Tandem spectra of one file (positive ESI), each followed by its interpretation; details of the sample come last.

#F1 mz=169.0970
169.0969 100 C8H13N2O2+ (precursor)
70.0651 57 C4H8N+ (C4H5NO2 lost)
95.0492 44 C6H7O+ (C2H6N2O lost)
109.0646 31 C7H9O+ (CH4N2O lost)
98.0600 18 C5H8NO+ (C3H5NO lost)
81.0698 17 C6H9+ (C2H4N2O2 lost)
123.0803 13
141.1019 9 C7H13N2O+ (CO lost)
56.9650 8
130.0649 8
95.0855 7 C7H11+ (CH2N2O2 lost)
137.0595 6
72.0444 6 C3H6NO+ (C5H7NO lost)
151.0752 6
91.0543 5 C7H7+ (CH6N2O2 lost)
127.0753 5 C7H11O2+ (CH2N2 lost)
107.0856 4
141.0907 4
Which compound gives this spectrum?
Composition C8H13N2O2+; not identified further. RT 1.4 min.

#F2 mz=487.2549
261.1232 100 C14H17N2O3+
227.1392 34 C11H19N2O3+
120.0807 29 C8H10N+
86.0600 24 C4H8NO+
70.0652 13 C4H8N+
68.0495 12 C4H6N+
86.0963 8 C5H12N+
136.0754 8 C8H10NO+
215.1184 6 C13H15N2O+
233.1287 5 C13H17N2O2+
107.0491 4 C7H7O+
187.1225 4
170.0689 3
144.0807 3
181.1336 3
What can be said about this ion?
Composition C25H35N4O6+; not identified further. Class: Carboxylic acids and derivatives. RT 0.8 min.

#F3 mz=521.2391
261.1232 100 C14H17N2O3+
120.0807 49 C8H10N+
86.0600 23 C4H8NO+
68.0496 16 C4H6N+
215.1179 14 C13H15N2O+
187.1230 8 C12H15N2+
233.1288 5 C13H17N2O2+
170.0681 3
243.1135 3
170.0966 3
160.1121 2
Best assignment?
Composition C28H33N4O6+; not identified further. Class: Carboxylic acids and derivatives. RT 1.3 min.

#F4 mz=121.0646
121.0648 100 C8H9O+ (precursor)
93.0700 40 C7H9+ (CO lost)
103.0543 40 C8H7+ (H2O lost)
91.0542 23 C7H7+ (CH2O lost)
95.0492 12 C6H7O+ (C2H2 lost)
53.0389 6 C4H5+ (C4H4O lost)
105.0335 4 C7H5O+ (CH4 lost)
105.0700 4
79.0542 4 C6H7+ (C2H2O lost)
105.0447 3
104.0708 2
104.0577 1
56.0496 1
55.0183 1
65.0388 1
Which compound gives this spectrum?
Composition C8H9O+; not identified further. Class: Benzene and substituted derivatives. RT 1.0 min.

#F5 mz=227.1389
227.1391 100 C11H19N2O3+ (precursor)
86.0964 70 C5H12N+
86.0600 36 C4H8NO+
114.0549 18 C5H8NO2+
68.0495 15 C4H6N+
181.1333 9 C10H17N2O+ (CH2O2 lost)
199.1441 7 C10H19N2O2+ (CO lost)
153.1388 7 C9H17N2+ (C2H2O3 lost)
114.0913 5 C6H12NO+
136.1119 4 C9H14N+ (C2H5NO3 lost)
72.0443 3
70.0651 2
209.1288 2
124.1120 2
Best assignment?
[M+H]+ of cyclo(L-Leu-L-4-Hyp) (C11H18N2O3); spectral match. CC(C)CC1NC(=O)C2CC(O)CN2C1=O Stereochemistry is not determined. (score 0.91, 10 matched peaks). RT 0.6 min.

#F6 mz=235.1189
235.1190 100 C11H15N4O2+ (precursor)
110.0712 32 C5H8N3+
70.0651 12 C4H8N+
162.1027 5 C9H12N3+ (C2H3NO2 lost)
82.0525 4
207.1253 4
166.0608 4 C7H8N3O2+ (C4H7N lost)
120.0806 2 C8H10N+
217.1092 2 C11H13N4O+ (H2O lost)
83.0601 1 C4H7N2+
138.0661 1 C6H8N3O+ (C5H7NO lost)
207.0360 1
81.0448 1
107.0489 1
93.0447 1
149.0706 1
203.0516 1
121.0393 1
Which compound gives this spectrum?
Composition C11H15N4O2+; not identified further. RT 0.4 min.

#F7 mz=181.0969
121.0647 100 C8H9O+ (CH4N2O lost)
181.0970 23 C9H13N2O2+ (precursor)
153.1022 17 C8H13N2O+ (CO lost)
68.0495 15 C4H6N+
153.1387 12
70.0651 12 C4H8N+
86.0964 11
122.0679 9
93.0700 6 C7H9+ (C2H4N2O2 lost)
111.9682 3
124.0505 3
125.0711 2
91.0541 2
163.0866 2
124.1119 2
103.0545 2
Identity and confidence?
Composition C9H13N2O2+; not identified further. RT 0.7 min.

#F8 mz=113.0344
113.0344 100 C4H5N2O2+ (precursor)
70.0288 31 C3H4NO+ (HNCO lost)
96.0080 20 C4H2NO2+ (NH3 lost)
57.0337 3
85.0648 3
67.0543 3
95.0240 2 C4H3N2O+ (H2O lost)
71.0490 2
95.0492 2
72.9372 1
96.0809 1
90.9479 1
68.0496 1
What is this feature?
Level 2: Uracil | C4H4N2O2 | [M+H]+ | O=c1cc[nH]c(=O)[nH]1. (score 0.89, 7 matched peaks). RT 1.2 min.

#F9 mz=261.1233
120.0807 100 C8H10N+
261.1232 80 C14H17N2O3+ (precursor)
86.0600 34 C4H8NO+
70.0651 26 C4H8N+
136.0757 26 C8H10NO+
114.0549 18 C5H8NO2+
68.0495 13 C4H6N+
107.0491 11 C7H7O+
233.1283 10 C13H17N2O2+ (CO lost)
170.0686 9
215.1180 8 C13H15N2O+ (CH2O2 lost)
197.1285 6
98.0600 5 C5H8NO+
155.0815 5 C7H11N2O2+
187.1226 5 C12H15N2+ (C2H2O3 lost)
170.0966 3
154.0733 3
91.0543 2
Identity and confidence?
Composition C14H17N2O3+; not identified further. Class: Carboxylic acids and derivatives. RT 0.8 min.

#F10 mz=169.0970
169.0977 100 C8H13N2O2+ (precursor)
70.0652 59 C4H8N+ (C4H5NO2 lost)
141.1019 18 C7H13N2O+ (CO lost)
98.0601 16 C5H8NO+ (C3H5NO lost)
113.1073 14 C6H13N2+ (C2O2 lost)
109.0647 12 C7H9O+ (CH4N2O lost)
95.0492 7 C6H7O+ (C2H6N2O lost)
123.0803 7
72.0444 6 C3H6NO+ (C5H7NO lost)
81.0699 6 C6H9+ (C2H4N2O2 lost)
72.0808 6 C4H10N+ (C4H3NO2 lost)
99.0553 4 C4H7N2O+ (C4H6O lost)
124.1119 4
95.0856 4 C7H11+ (CH2N2O2 lost)
56.9650 4
96.0807 4 C6H10N+ (C2H3NO2 lost)
107.0854 4
141.0911 3
Which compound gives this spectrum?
Composition C8H13N2O2+; not identified further. Class: Carboxylic acids and derivatives. RT 0.7 min.

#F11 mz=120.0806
120.0807 100 C8H10N+ (precursor)
103.0543 40 C8H7+ (NH3 lost)
93.0700 19 C7H9+ (HCN lost)
91.0542 11 C7H7+ (CH3N lost)
95.0493 4
53.0388 2 C4H5+ (C4H5N lost)
Best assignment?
Composition C8H10N+; not identified further. RT 0.4 min.

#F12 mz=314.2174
89.0597 100 C4H9O2+
133.0858 56 C6H13O3+
291.1301 27
59.0494 14 C3H7O+
297.1914 10 C13H29O7+ (NH3 lost)
103.0755 8 C5H11O2+
177.1124 8
160.0349 7
239.1490 6 C10H23O6+ (C3H9NO lost)
147.1017 6 C7H15O3+
87.0440 5 C4H7O2+
195.1227 5 C8H19O5+
273.1184 4
70.0650 3
178.0454 3
84.9596 3
107.0704 3
191.1275 2
Best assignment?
C13H32NO7+; most likely C13H28O7 as [M+NH4]+. No structure assigned. Class: Organooxygen compounds. RT 1.2 min.
Structure candidates for C13H28O7 [M+NH4]+, most likely first: hexaethylene glycol monomethyl ether, COCCOCCOCCOCCOCCOCCO 30%; OCCCOCCOCCOCCOCCOCCO 25%; CC(O)COCCOCCOCCOCCOCCO 7%; something else 38%

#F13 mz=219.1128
120.0807 100 C8H10N+ (C4H5NO2 lost)
219.1130 24 C12H15N2O2+ (precursor)
191.1177 12 C11H15N2O+ (CO lost)
146.0964 11 C10H12N+ (C2H3NO2 lost)
160.0757 10 C10H10NO+ (C2H5NO lost)
174.0912 6 C11H12NO+ (CH3NO lost)
159.0917 6 C10H11N2+ (C2H4O2 lost)
72.0443 5 C3H6NO+
91.0542 4
128.0577 4
177.1021 3
87.0441 3
201.1026 2
Identity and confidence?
C12H15N2O2+; most likely C12H14N2O2 as [M+H]+. No structure assigned. Class: Carboxylic acids and derivatives. RT 1.5 min.
Structure candidates for C12H14N2O2 [M+H]+, most likely first: Cyclo(L-Phe-Ala), CC1NC(=O)C(Cc2ccccc2)NC1=O 31%; something else 69%

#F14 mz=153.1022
153.1023 100 C8H13N2O+ (precursor)
135.0915 65 C8H11N2+ (H2O lost)
123.0915 36 C7H11N2+ (CH2O lost)
125.0708 10 C6H9N2O+ (C2H4 lost)
111.0440 10
125.0596 7
107.0492 6 C7H7O+ (CH6N2 lost)
70.0651 4 C4H8N+ (C4H5NO lost)
93.0699 4 C7H9+ (CH4N2O lost)
130.9818 4
107.0856 4
107.0602 3 C6H7N2+ (C2H6O lost)
111.0803 3 C7H11O+ (CH2N2 lost)
68.0495 3 C4H6N+ (C4H7NO lost)
95.0491 3 C6H7O+ (C2H6N2 lost)
135.0439 3
109.0759 3 C6H9N2+ (C2H4O lost)
112.0213 3
Annotation?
Composition C8H13N2O+; not identified further. RT 0.7 min.

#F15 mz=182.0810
136.0756 100 C8H10NO+ (CH2O2 lost)
165.0546 45 C9H9O3+ (NH3 lost)
123.0439 35 C7H7O2+ (C2H5NO lost)
119.0491 25 C8H7O+ (CH5NO2 lost)
147.0443 15 C9H7O2+ (H2O + NH3 lost)
91.0543 13 C7H7+ (C2H5NO3 lost)
182.0812 13 C9H12NO3+ (precursor)
159.0132 6
113.9635 6
95.0490 5 C6H7O+ (C3H5NO2 lost)
121.0647 2
164.0708 2
103.0393 2
159.9689 2
Identity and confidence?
Composition C9H12NO3+; not identified further. RT 0.4 min.

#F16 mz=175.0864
157.0761 100 C10H9N2+ (H2O lost)
118.0650 75 C8H8N+ (C2H3NO lost)
130.0650 69 C9H8N+ (CH3NO lost)
158.0601 37 C10H8NO+ (NH3 lost)
87.0441 34
175.0861 31 C10H11N2O+ (precursor)
125.0024 11
146.0603 6 C9H8NO+ (CH3N lost)
156.0684 4
97.0082 3
106.9919 3
59.0493 3
88.0215 3
151.9378 2
91.0544 2
158.0028 2
Which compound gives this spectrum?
C10H11N2O+; most likely C10H10N2O as [M+H]+. No structure assigned. RT 0.6 min.
Structure candidates for C10H10N2O [M+H]+, most likely first: 2-amino-1-(1H-indol-3-yl)ethanone, NCC(=O)c1c[nH]c2ccccc12 30%; something else 70%

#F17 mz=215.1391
169.1334 100 C9H17N2O+ (CH2O2 lost)
86.0964 62 C5H12N+
197.1283 59 C10H17N2O2+ (H2O lost)
141.1021 57 C7H13N2O+ (C3H6O2 lost)
215.1403 49 C10H19N2O3+ (precursor)
141.0657 47 C6H9N2O2+ (C4H10O lost)
85.0396 29 C3H5N2O+
160.0624 26
68.0495 24 C4H6N+
151.0571 24
56.9650 24
113.0708 21 C5H9N2O+
187.1448 18 C9H19N2O2+ (CO lost)
56.0497 17 C3H6N+
169.0677 17
58.0653 16 C3H8N+
120.0806 16 C8H10N+ (C2H9NO3 lost)
74.0600 15 C3H8NO+
What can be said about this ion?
C10H19N2O3+; most likely C10H18N2O3 as [M+H]+. No structure assigned. RT 0.6 min.
Structure candidates for C10H18N2O3 [M+H]+, most likely first: CC(C)CC1NC(=O)C(C(C)O)NC1=O 20%; 3-butan-2-yl-6-(1-hydroxyethyl)piperazine-2,5-dione, CCC(C)C1NC(=O)C(C(C)O)NC1=O (in silico) 8%; something else 72%

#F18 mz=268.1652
227.1390 100 C11H19N2O3+ (C2H3N lost)
86.0964 76 C5H12N+
114.0548 21 C5H8NO2+
86.0600 9 C4H8NO+
68.0495 7 C4H6N+
181.1334 4 C10H17N2O+ (C3H5NO2 lost)
153.1387 3
Which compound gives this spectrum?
Composition C13H22N3O3+; not identified further. Another ion of the same compound would help confirm this. RT 1.0 min.

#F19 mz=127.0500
127.0500 100 C5H7N2O2+ (precursor)
110.0235 26 C5H4NO2+ (NH3 lost)
84.0444 9 C4H6NO+ (HNCO lost)
109.0395 7 C5H5N2O+ (H2O lost)
109.0283 5
81.0699 2
56.0497 2 C3H6N+ (C2HNO2 lost)
96.0080 2
82.0287 2 C4H4NO+ (CH3NO lost)
81.0336 1
54.0340 1 C3H4N+ (C2H3NO2 lost)
85.0649 1
109.0647 1
53.0388 1
71.0491 1
Which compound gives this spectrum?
Putatively Thymine (C5H6N2O2, [M+H]+): Cc1cnc(O)nc1O. Compound class: Organoheterocyclic compounds / Diazines. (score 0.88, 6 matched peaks). RT 0.6 min.

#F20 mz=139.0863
139.0864 100 C7H11N2O+ (precursor)
121.0759 41 C7H9N2+ (H2O lost)
109.0759 23 C6H9N2+ (CH2O lost)
70.0651 5 C4H8N+ (C3H3NO lost)
96.0683 4
56.9651 4
94.0650 3 C6H8N+ (CH3NO lost)
111.0916 3 C6H11N2+ (CO lost)
110.0843 2
108.0682 2
111.0552 2
80.0493 1
122.0684 1
93.0698 1
122.0599 1
111.0439 1
97.0761 1
112.0388 1
What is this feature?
C7H11N2O+; most likely C7H10N2O as [M+H]+. No structure assigned. RT 0.5 min.
Structure candidates for C7H10N2O [M+H]+, most likely first: 2-(3-methylpyrazin-2-yl)ethanol, Cc1nccnc1CCO 30%; 2-(6-methylpyrazin-2-yl)ethanol, Cc1cncc(CCO)n1 21%; 2-(5-methylpyrazin-2-yl)ethanol, Cc1cnc(CCO)cn1 5%; 3-(2-methyl-1H-imidazol-5-yl)prop-2-en-1-ol, Cc1ncc(C=CCO)[nH]1 3%; something else 41%

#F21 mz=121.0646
121.0649 100 C8H9O+ (precursor)
93.0700 42 C7H9+ (CO lost)
103.0544 41 C8H7+ (H2O lost)
91.0543 29 C7H7+ (CH2O lost)
104.0576 27
95.0493 13 C6H7O+ (C2H2 lost)
94.0733 8
53.0389 7 C4H5+ (C4H4O lost)
105.0701 6
92.0579 2
79.0543 2 C6H7+ (C2H2O lost)
105.0449 1
105.0336 1
77.0386 1
96.0529 1
97.0077 1
55.0180 1
What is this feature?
Composition C8H9O+; not identified further. RT 0.5 min.

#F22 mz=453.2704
227.1391 100 C11H19N2O3+
86.0964 21 C5H12N+
86.0600 17 C4H8NO+
181.1334 12 C10H17N2O+
68.0495 10 C4H6N+
153.1385 6 C9H17N2+
199.1439 5 C10H19N2O2+
209.1283 3
70.0650 3
114.0911 2
What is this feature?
Composition C22H37N4O6+; not identified further. Class: Carboxylic acids and derivatives. RT 1.0 min.

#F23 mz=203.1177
121.0648 100 C8H9O+ (C4H6N2 lost)
203.1178 76 C12H15N2O+ (precursor)
83.0604 71 C4H7N2+
144.0810 9 C10H10N+ (C2H5NO lost)
93.0700 9 C7H9+
111.0440 6
190.9451 4
91.0543 4 C7H7+
103.0542 4
127.0502 3
130.0651 2
174.0915 2
160.0759 2
125.0595 2
143.0702 2
Annotation?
Composition C12H15N2O+; not identified further. RT 0.7 min.
Structure candidates for C12H15N2O [M]+, most likely first: 4-[2-(3-methylimidazol-3-ium-1-yl)ethyl]phenol, C[n+]1ccn(CCc2ccc(O)cc2)c1 19%; something else 81%

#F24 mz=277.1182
136.0756 100 C8H10NO+
277.1189 56 C14H17N2O4+ (precursor)
86.0600 41 C4H8NO+
107.0491 32 C7H7O+
68.0495 16 C4H6N+
114.0549 12 C5H8NO2+
231.1128 10 C13H15N2O2+ (CH2O2 lost)
171.0764 9 C7H11N2O3+
249.1235 7 C13H17N2O3+ (CO lost)
119.0491 6 C8H7O+
91.0543 5 C7H7+
125.0707 5 C6H9N2O+
147.0439 4
170.0685 4
198.0552 3
203.1177 3
186.0910 2
What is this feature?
Composition C14H17N2O4+; not identified further. Class: Carboxylic acids and derivatives. RT 0.5 min.

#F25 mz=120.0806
120.0807 100 C8H10N+ (precursor)
103.0543 34 C8H7+ (NH3 lost)
93.0700 17 C7H9+ (HCN lost)
91.0542 10 C7H7+ (CH3N lost)
97.0074 7
92.0494 6 C6H6N+ (C2H4 lost)
72.0443 4
65.0386 4 C5H5+ (C3H5N lost)
95.0493 3
56.0497 3 C3H6N+ (C5H4 lost)
69.0029 3
60.0446 3
102.0548 2
84.0442 2
Which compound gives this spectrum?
Composition C8H10N+; not identified further. Class: Organonitrogen compounds. RT 0.9 min.

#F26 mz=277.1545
136.0756 100 C8H10NO+
107.0491 39 C7H7O+
277.1544 31 C15H21N2O3+ (precursor)
86.0964 30 C5H12N+
171.1127 18 C8H15N2O2+
144.0809 17
249.1594 14 C14H21N2O2+ (CO lost)
204.1385 11 C13H18NO+ (C2H3NO2 lost)
198.0553 9
232.1329 7 C14H18NO2+ (CH3NO lost)
114.0913 7 C6H12NO+
119.0490 6 C8H7O+
91.0543 5 C7H7+
72.0444 4 C3H6NO+
121.0644 3 C8H9O+
173.1071 3
148.0757 2 C9H10NO+
Annotation?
Cyclo(Tyr-Leu), C15H20N2O3, [M+H]+, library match (level 2). SMILES CC(C)CC1NC(=O)C(Cc2ccc(O)cc2)NC1=O Isomers are not excluded. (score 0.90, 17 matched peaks). RT 1.4 min.

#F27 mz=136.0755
91.0543 100 C7H7+ (CH3NO lost)
136.0754 24 C8H10NO+ (precursor)
119.0352 3
92.0577 2
What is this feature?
Composition C8H10NO+; not identified further. Class: Benzene and substituted derivatives. RT 1.1 min.

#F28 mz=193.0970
136.0756 100 C8H10NO+ (C2H3NO lost)
148.0757 80 C9H10NO+ (CH3NO lost)
118.0650 24 C8H8N+ (C2H5NO2 lost)
130.0649 24 C9H8N+ (CH5NO2 lost)
176.0704 21 C10H10NO2+ (NH3 lost)
193.0968 14 C10H13N2O2+ (precursor)
164.0705 13 C9H10NO2+ (CH3N lost)
146.0601 12 C9H8NO+ (CH5NO lost)
94.0651 6 C6H8N+ (C4H5NO2 lost)
175.0868 6
165.1022 5
59.0493 5
87.0442 4
106.0651 4 C7H8N+ (C3H5NO2 lost)
81.0334 3
Best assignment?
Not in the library, but it fragments like Formylkynurenine (NC(CC(=O)c1ccccc1NC=O)C(=O)O) offset by -43.9898 = -CO2. Formula C10H12N2O2, [M+H]+. The link is tentative. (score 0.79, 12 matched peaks). RT 0.5 min.

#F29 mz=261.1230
120.0807 100 C8H10N+
261.1232 67 C14H17N2O3+ (precursor)
86.0600 36 C4H8NO+
114.0549 16 C5H8NO2+
68.0495 15 C4H6N+
197.0918 11 C9H13N2O3+ (C5H4 lost)
70.0651 9 C4H8N+
215.1182 9 C13H15N2O+ (CH2O2 lost)
136.0756 7 C8H10NO+
170.0685 7
233.1287 7 C13H17N2O2+ (CO lost)
187.1228 6 C12H15N2+ (C2H2O3 lost)
107.0489 4 C7H7O+
197.1284 3
170.0962 3
What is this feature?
C14H17N2O3+; most likely C14H16N2O3 as [M+H]+. No structure assigned. Class: Carboxylic acids and derivatives. RT 0.4 min.
Structure candidates for C14H16N2O3 [M+H]+, most likely first: cyclo(Phe-4-Hyp), O=C1C(Cc2ccccc2)N=C(O)C2CC(O)CN12 30%; cyclo(tyrosyl-prolyl), O=C1NC(Cc2ccc(O)cc2)C(=O)N2CCCC12 27%; cyclo(-L-Phe-D-6-Hyp), O=C1C(Cc2ccccc2)N=C(O)C2(O)CCCN12 9%; O=C1NC(Cc2ccccc2)C(=O)N2CCC(O)C12 3%; something else 31%

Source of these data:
Organism or sample type: Bacillus licheniformis
Acquired on: Q Exactive Plus
Preparation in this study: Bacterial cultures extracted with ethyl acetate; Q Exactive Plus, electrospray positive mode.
Method: Q Exactive Plus, positive ESI
Extract: ethyl acetate
Material: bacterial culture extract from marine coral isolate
Project: 18 Bacterial Strains 03092020
